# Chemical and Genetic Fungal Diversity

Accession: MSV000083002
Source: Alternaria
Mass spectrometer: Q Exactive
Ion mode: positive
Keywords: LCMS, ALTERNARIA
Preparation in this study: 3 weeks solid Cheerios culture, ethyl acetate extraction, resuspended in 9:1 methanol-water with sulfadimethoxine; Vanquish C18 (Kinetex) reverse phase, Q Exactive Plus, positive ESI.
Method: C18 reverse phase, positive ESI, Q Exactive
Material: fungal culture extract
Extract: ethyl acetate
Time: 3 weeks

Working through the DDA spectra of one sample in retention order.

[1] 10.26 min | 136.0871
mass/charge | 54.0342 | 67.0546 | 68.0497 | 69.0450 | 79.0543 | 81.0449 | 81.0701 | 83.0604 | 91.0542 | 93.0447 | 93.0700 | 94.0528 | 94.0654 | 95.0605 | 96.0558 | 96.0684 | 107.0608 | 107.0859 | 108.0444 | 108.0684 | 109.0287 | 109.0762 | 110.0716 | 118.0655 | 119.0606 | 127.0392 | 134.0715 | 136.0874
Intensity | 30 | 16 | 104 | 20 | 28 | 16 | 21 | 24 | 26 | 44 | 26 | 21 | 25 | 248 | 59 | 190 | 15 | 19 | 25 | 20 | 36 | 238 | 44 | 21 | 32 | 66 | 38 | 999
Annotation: Composition C7H10N3+; not identified further. Estimated probability 1.00.

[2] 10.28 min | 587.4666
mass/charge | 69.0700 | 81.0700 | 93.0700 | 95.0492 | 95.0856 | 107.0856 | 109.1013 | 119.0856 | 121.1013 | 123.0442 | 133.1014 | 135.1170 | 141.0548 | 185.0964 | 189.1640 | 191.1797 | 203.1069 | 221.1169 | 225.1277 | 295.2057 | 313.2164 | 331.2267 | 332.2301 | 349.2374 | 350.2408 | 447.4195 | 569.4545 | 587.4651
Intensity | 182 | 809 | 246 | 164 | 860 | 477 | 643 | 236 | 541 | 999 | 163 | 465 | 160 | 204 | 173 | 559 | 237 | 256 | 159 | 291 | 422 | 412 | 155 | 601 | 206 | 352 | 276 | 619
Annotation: Assigned ions: 123.0442 C7H7O2+, 95.0856 C7H11+. Composition C37H63O5+; not identified further. Likely class: Prenol lipids. Estimated probability 0.99.

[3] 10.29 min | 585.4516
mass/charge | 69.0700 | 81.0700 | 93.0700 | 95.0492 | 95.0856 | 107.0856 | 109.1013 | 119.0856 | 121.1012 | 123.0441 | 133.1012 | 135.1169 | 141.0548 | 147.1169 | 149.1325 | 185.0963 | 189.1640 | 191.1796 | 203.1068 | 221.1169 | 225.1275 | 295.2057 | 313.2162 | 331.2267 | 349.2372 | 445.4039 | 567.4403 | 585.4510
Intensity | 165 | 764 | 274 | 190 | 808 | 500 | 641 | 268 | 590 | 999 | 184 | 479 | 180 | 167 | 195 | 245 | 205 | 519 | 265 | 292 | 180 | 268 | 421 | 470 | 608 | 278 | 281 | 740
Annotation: Composition C37H61O5+; not identified further. Likely class: Prenol lipids. Estimated probability 0.96.

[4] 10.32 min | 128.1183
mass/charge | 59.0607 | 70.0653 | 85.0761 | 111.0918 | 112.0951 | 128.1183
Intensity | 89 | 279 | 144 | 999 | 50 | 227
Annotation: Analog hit: 1-Methylhistamine | Cn1cnc(CCN)c1 | [M+H]+ | delta +2.0157 | +H2. Ion C6H14N3+, neutral C6H13N3. The scaffold is a hypothesis.

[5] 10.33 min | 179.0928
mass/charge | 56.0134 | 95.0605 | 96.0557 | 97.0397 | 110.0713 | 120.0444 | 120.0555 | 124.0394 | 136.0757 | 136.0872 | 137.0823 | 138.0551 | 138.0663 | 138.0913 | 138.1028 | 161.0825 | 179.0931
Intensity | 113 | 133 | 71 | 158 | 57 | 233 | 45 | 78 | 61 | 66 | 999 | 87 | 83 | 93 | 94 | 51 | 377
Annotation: Composition C8H11N4O+; not identified further. Estimated probability 0.97.
Ranked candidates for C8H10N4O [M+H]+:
  5-methyl-3-[(5-methylpyrazol-1-yl)methyl]-1,2,4-oxadiazole, Cc1nc(Cn2nccc2C)no1, p=15%
  5-methyl-3-[(3-methylpyrazol-1-yl)methyl]-1,2,4-oxadiazole, Cc1ccn(Cc2noc(C)n2)n1, p=5%
  other, p=80%

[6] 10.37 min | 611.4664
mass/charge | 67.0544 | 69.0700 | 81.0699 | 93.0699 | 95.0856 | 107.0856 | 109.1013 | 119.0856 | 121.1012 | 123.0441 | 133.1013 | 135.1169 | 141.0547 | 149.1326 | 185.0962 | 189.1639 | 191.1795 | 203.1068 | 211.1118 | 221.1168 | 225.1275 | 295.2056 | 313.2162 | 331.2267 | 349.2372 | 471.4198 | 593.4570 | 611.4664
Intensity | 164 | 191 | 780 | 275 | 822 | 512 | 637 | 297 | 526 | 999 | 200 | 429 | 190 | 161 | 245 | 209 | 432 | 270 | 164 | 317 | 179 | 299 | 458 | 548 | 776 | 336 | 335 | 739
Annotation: Best ion formula, uncertain: C39H63O5+. This ion alone may not settle the call. Estimated probability 0.73.

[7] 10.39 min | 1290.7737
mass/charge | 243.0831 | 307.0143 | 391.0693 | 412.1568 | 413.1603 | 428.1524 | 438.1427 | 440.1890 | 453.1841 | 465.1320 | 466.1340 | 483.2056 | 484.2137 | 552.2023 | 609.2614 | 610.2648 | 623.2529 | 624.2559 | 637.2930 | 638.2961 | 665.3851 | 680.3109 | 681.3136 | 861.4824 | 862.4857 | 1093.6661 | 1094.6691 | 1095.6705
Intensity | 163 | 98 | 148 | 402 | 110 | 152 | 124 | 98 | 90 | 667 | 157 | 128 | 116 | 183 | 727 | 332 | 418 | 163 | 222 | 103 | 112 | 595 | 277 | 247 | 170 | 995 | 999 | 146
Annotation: Unknown.

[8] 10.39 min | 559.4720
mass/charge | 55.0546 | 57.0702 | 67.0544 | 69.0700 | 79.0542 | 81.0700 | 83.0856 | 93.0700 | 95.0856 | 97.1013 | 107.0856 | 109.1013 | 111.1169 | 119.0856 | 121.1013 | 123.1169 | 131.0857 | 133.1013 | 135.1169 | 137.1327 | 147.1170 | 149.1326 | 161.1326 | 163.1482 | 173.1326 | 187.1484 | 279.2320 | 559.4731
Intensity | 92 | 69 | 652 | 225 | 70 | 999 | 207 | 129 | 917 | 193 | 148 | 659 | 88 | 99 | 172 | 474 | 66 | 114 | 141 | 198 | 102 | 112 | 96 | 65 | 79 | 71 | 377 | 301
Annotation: Best ion formula, uncertain: C36H63O4+. Estimated probability 0.82.
